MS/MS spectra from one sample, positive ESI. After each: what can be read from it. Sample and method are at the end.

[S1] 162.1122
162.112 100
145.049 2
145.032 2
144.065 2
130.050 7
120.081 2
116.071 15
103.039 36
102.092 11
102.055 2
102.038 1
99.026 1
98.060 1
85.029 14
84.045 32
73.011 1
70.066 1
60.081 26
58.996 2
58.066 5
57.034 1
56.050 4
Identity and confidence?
Assigned ions: 116.071 C5H10NO2+, 103.039 C4H7O3+, 102.092 C5H12NO+, 85.029 C4H5O2+, 84.045 C4H6NO+, 60.081 C3H10N+. The ion is C7H16NO3+. (p = 1.00). Retention time: 26 s.

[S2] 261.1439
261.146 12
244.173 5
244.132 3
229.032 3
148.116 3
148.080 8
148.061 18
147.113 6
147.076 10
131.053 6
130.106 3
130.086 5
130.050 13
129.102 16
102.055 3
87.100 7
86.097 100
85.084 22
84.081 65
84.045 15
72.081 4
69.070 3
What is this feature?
Diagnostic: 86.097 leucine/isoleucine immonium. Level 3: C11H20N2O5 | [M+H]+ | Leu-Glu or isomer | C(CCC(=O)O)(NC(=O)C(N)CC(C)C)C(=O)O. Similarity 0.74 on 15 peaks. Retention time: 21 s.

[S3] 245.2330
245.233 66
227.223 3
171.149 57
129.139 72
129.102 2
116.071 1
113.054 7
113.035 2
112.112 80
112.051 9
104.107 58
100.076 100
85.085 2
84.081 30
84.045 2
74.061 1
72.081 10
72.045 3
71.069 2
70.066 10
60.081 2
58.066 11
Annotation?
Assigned ions: 171.149 C9H19N2O+, 129.139 C7H17N2+, 112.112 C7H14N+, 100.076 C5H10NO+, 84.081 C5H10N+, 58.066 C3H8N+. N1-acetylspermine, C12H28N4O, [M+H]+, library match (level 2). SMILES CC(O)=NCCCNCCCCNCCCN. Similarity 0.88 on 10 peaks. Retention time: 18 s.

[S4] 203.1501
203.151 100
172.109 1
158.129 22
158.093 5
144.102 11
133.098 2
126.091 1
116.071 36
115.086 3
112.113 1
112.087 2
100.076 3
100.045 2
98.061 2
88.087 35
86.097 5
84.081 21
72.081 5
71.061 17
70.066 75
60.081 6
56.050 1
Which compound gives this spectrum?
Main product ions: 116.071 C5H10NO2+, 88.087 C3H10N3+, 70.066 C4H8N+. Likely formula C8H18N4O2 ([M+H]+, ion C8H19N4O2+). (p = 0.99). Retention time: 16 s.
Ranked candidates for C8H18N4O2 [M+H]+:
21% Symmetric dimethylarginine, CN=C(NC)NCCCC(N)C(=O)O
79% none of these

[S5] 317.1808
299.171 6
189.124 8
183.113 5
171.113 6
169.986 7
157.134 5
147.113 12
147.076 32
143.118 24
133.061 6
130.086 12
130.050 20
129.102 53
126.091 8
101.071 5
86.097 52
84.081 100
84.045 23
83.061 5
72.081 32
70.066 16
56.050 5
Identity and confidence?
Main product ions: 147.076 C5H11N2O3+, 129.102 C6H13N2O+, 86.097 C5H12N+, 84.081 C5H10N+. Likely formula C13H24N4O5 ([M+H]+, ion C13H25N4O5+). (p = 0.98). Retention time: 22 s.
Ranked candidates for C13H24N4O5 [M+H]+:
9% Gly-Ile-Gln, CCC(C)C(NC(=O)CN)C(=O)NC(CCC(N)=O)C(=O)O
5% Gly-Leu-Gln, CC(C)CC(NC(=O)CN)C(=O)NC(CCC(N)=O)C(=O)O
4% Leu-Ala-Asn, CC(C)CC(N)C(=O)NC(C)C(=O)NC(CC(N)=O)C(=O)O
82% none of these

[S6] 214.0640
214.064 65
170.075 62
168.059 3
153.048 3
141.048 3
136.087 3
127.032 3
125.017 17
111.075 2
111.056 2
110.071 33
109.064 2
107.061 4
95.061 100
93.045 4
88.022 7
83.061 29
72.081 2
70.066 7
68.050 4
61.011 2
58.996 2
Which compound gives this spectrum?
Assigned ions: 170.075 C7H12N3S+, 110.071 C5H8N3+, 95.061 C5H7N2+, 83.061 C4H7N2+. Likely formula C8H11N3O2S ([M+H]+, ion C8H12N3O2S+). (p = 0.97). Retention time: 18 s.
Ranked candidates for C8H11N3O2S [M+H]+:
18% O=C(O)C1CSC(Cc2cnc[nH]2)N1 (in silico)
4% O=C(O)C1(Cc2cnc[nH]2)NCCS1
78% none of these

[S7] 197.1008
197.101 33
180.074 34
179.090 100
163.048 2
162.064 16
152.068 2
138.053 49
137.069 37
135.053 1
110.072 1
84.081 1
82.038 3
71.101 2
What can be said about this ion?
Fragments: 180.074 C6H11N3NaO2+, 179.090 C6H12N4NaO+, 138.053 C5H9NNaO2+, 137.069 C5H10N2NaO+. Neutral formula C6H14N4O2 ([M+Na]+); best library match Arginine, SMILES C(N)(CCCNC(=N)N)C(=O)O. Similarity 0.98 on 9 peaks. Retention time: 15 s.

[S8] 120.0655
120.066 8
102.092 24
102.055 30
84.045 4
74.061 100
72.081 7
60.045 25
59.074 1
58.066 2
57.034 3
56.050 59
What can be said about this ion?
Peaks explained: 74.061 C3H8NO+, 56.050 C3H6N+. The ion is C4H10NO3+. (p = 1.00). Retention time: 19 s.

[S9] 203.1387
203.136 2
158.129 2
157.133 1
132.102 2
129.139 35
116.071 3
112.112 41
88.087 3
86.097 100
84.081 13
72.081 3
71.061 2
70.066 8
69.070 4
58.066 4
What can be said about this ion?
Fragments: 129.139 C7H17N2+, 112.112 C7H14N+, 86.097 C5H12N+. Likely formula C9H18N2O3 ([M+H]+, ion C9H19N2O3+). (p = 0.96). Retention time: 24 s.
Ranked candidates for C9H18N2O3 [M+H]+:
16% Ala-Leu, CC(C)CC(NC(=O)C(C)N)C(=O)O
16% Ala-Ile, CCC(C)C(NC(=O)C(C)N)C(=O)O
68% none of these

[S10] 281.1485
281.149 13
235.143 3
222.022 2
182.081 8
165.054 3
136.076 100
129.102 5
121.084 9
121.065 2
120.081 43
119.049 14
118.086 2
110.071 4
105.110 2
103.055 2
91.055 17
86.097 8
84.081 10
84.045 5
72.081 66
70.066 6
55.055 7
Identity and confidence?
Assigned ions: 136.076 C8H10NO+, 120.081 C8H10N+, 91.055 C7H7+, 72.081 C4H10N+. Likely formula C14H20N2O4 ([M+H]+, ion C14H21N2O4+). (p = 0.99). Retention time: 26 s.
Ranked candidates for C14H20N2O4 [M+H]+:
17% Val-Tyr, CC(C)C(N)C(=O)NC(Cc1ccc(O)cc1)C(=O)O
4% Tyrosyl-Valine, CC(C)C(NC(=O)C(N)Cc1ccc(O)cc1)C(=O)O
79% none of these

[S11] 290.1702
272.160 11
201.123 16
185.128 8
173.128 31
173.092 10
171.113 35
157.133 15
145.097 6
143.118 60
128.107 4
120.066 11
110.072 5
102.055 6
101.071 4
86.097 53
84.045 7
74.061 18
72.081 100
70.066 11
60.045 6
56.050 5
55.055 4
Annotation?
Fragments: 171.113 C8H15N2O2+, 143.118 C7H15N2O+, 86.097 C5H12N+, 72.081 C4H10N+. Likely formula C12H23N3O5 ([M+H]+, ion C12H24N3O5+). (p = 0.97). Retention time: 26 s.
Ranked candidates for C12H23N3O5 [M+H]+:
8% Gly-Thr-Ile, CCC(C)C(NC(=O)C(NC(=O)CN)C(C)O)C(=O)O
4% Ser-Ala-Ile, CCC(C)C(NC(=O)C(C)NC(=O)C(N)CO)C(=O)O
4% Gly-Ile-Thr, CCC(C)C(NC(=O)CN)C(=O)NC(C(=O)O)C(C)O
84% none of these

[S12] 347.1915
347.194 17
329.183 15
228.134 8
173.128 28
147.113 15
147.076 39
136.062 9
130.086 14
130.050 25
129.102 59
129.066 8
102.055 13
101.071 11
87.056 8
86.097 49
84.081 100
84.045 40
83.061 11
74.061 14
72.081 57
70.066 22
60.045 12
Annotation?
Main product ions: 129.102 C6H13N2O+, 84.081 C5H10N+. Likely formula C14H26N4O6 ([M+H]+, ion C14H27N4O6+). (p = 0.96). Retention time: 21 s.

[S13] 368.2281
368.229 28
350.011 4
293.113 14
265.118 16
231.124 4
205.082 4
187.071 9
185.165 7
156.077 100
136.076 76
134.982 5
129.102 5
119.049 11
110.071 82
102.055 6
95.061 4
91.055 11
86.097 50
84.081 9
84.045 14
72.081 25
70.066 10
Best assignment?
Fragment formulas: 156.077 C6H10N3O2+, 110.071 C5H8N3+. Likely formula C17H29N5O4 ([M+H]+, ion C17H30N5O4+). (p = 0.97). Retention time: 24 s.

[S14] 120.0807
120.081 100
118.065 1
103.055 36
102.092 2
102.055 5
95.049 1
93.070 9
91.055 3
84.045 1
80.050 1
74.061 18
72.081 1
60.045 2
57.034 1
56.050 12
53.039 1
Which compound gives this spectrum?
Assigned ions: 103.055 C8H7+, 93.070 C7H9+, 56.050 C3H6N+. The ion is C8H10N+. Possibly formed in the source. (p = 1.00). Retention time: 23 s.

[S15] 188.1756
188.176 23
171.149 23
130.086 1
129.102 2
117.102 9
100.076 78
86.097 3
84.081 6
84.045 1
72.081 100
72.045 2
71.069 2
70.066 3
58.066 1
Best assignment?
Main product ions: 171.149 C9H19N2O+, 117.102 C5H13N2O+, 100.076 C5H10NO+, 72.081 C4H10N+. C9H21N3O, seen as [M+H]+. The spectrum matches N1-Acetylspermidine, C(CCN)CNCCCNC(C)=O (MSI level 2). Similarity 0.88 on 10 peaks. Retention time: 16 s.

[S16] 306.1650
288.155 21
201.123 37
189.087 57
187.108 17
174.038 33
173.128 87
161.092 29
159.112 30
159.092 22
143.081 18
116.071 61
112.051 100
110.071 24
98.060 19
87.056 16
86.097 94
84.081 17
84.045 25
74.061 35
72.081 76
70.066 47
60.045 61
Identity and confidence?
Likely formula C12H23N3O6 ([M+H]+, ion C12H24N3O6+). (p = 0.99). Retention time: 27 s.
Ranked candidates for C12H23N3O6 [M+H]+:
45% Ser-Thr-Val, CC(C)C(NC(=O)C(NC(=O)C(N)CO)C(C)O)C(=O)O
5% Ser-Val-Thr, CC(C)C(NC(=O)C(N)CO)C(=O)NC(C(=O)O)C(C)O
50% none of these

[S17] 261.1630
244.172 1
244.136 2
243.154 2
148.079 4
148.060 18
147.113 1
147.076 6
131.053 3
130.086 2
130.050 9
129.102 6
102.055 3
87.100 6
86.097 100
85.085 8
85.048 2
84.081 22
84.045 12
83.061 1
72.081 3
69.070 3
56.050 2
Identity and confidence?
Peaks explained: 148.079 C6H14NOS+, 129.102 C6H13N2O+, 86.097 C5H12N+, 84.081 C5H10N+, 84.045 C4H6NO+, 69.070 C5H9+. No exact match. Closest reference: H-Ile-Met-OH, CCC(C)C(N)C(=O)NC(CCSC)C(=O)O ([M+H]+ 263.1424), shifted by -1.9793 (+CH2 -O). Ion C12H25N2O2S+, neutral C12H24N2O2S. The scaffold is a hypothesis. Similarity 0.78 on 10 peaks. Retention time: 25 s.

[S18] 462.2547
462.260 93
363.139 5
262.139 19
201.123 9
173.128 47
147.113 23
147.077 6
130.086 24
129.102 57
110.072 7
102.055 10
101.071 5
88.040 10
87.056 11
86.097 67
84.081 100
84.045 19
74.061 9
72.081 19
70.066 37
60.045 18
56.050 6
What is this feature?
Assigned ions: 129.102 C6H13N2O+, 86.097 C5H12N+, 84.081 C5H10N+. Likely formula C19H35N5O8 ([M+H]+, ion C19H36N5O8+). (p = 0.97). Retention time: 23 s.
Ranked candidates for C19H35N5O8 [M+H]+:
8% CC(C)CC(NC(=O)C(N)CO)C(=O)NC(CC(=O)O)C(=O)NC(CCCCN)C(=O)O (in silico)
5% CCC(C)C(NC(=O)C(N)CO)C(=O)NC(CC(=O)O)C(=O)NC(CCCCN)C(=O)O (in silico)
87% none of these

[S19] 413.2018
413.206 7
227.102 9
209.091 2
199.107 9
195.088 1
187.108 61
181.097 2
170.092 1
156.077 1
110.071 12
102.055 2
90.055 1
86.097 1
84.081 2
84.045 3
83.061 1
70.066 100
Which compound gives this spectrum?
Assigned ions: 187.108 C8H15N2O3+, 70.066 C4H8N+. Likely formula C18H28N4O7 ([M+H]+, ion C18H29N4O7+). (p = 0.99). Retention time: 26 s.
Ranked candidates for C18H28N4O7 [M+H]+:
20% CC(NC(=O)C1CCCN1C(=O)C(CCC(=O)O)NC(=O)C1CCCN1)C(=O)O (in silico)
80% none of these

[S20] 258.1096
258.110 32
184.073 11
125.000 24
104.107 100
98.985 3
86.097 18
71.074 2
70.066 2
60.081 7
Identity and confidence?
Unassigned. Retention time: 16 s.

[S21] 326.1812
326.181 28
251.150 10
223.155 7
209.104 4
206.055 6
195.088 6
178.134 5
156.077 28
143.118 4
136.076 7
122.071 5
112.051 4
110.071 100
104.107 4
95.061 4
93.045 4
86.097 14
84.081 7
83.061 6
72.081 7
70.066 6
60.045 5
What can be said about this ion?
Assigned ions: 251.150 C12H19N4O2+, 156.077 C6H10N3O2+, 136.076 C8H10NO+, 110.071 C5H8N3+, 86.097 C5H12N+, 72.081 C4H10N+. Likely formula C14H23N5O4 ([M+H]+, ion C14H24N5O4+). Class: Polypeptides. (p = 0.98). Retention time: 21 s.

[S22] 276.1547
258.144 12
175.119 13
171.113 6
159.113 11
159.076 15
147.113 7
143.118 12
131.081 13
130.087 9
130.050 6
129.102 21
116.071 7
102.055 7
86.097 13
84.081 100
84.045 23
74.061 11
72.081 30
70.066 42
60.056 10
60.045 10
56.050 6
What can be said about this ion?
Likely formula C11H21N3O5 ([M+H]+, ion C11H22N3O5+). (p = 0.94). Retention time: 20 s.
Ranked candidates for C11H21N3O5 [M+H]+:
44% H-Glu-Lys-OH, NCCCCC(NC(=O)C(N)CCC(=O)O)C(=O)O
20% gamma-Glutamyllysine, NCCCCC(NC(=O)CCC(N)C(=O)O)C(=O)O
11% lysylglutamic acid, NCCCCC(N)C(=O)NC(CCC(=O)O)C(=O)O
25% none of these

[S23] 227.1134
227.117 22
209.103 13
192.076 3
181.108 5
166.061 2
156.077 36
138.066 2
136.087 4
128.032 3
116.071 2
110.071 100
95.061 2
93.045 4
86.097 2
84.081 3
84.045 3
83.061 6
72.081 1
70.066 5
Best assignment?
Assigned ions: 209.103 C9H13N4O2+, 156.077 C6H10N3O2+, 110.071 C5H8N3+. Likely formula C9H14N4O3 ([M+H]+, ion C9H15N4O3+). (p = 1.00). Retention time: 20 s.
Ranked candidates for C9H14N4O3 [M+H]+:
26% Alanylhistidine, CC(N)C(=O)NC(Cc1cnc[nH]1)C(=O)O
4% CC(NC(=O)C(N)Cc1cnc[nH]1)C(=O)O
3% Carnosine, NCCC(=O)NC(Cc1cnc[nH]1)C(=O)O
67% none of these

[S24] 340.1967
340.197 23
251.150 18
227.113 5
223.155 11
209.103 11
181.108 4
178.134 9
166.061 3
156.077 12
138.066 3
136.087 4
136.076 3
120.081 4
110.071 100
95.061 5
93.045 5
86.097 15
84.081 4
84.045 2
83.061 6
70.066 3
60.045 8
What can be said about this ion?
Assigned ions: 251.150 C12H19N4O2+, 110.071 C5H8N3+, 86.097 C5H12N+. Likely formula C15H25N5O4 ([M+H]+, ion C15H26N5O4+). (p = 0.97). Retention time: 25 s.
Ranked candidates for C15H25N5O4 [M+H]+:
46% CCC(C)C(N)C(=O)NC(Cc1cnc[nH]1)C(=O)NC(C)C(=O)O
4% CC(C)CC(N)C(=O)NC(Cc1cnc[nH]1)C(=O)NC(C)C(=O)O
50% none of these

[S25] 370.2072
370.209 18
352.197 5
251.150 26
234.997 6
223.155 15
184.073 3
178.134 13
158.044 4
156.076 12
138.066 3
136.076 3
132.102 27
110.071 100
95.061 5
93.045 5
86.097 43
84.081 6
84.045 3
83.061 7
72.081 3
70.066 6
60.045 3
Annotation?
Main product ions: 110.071 C5H8N3+, 86.097 C5H12N+. Likely formula C16H27N5O5 ([M+H]+, ion C16H28N5O5+). (p = 0.93). Retention time: 23 s.

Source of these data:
Source: Golden Syrian hamster
Mass spectrometer: Q Exactive Plus
Sample: method: C8 column, positive mode, Q Exactive Plus; health: uninfected; treatment: antibiotics; material: gut
Study: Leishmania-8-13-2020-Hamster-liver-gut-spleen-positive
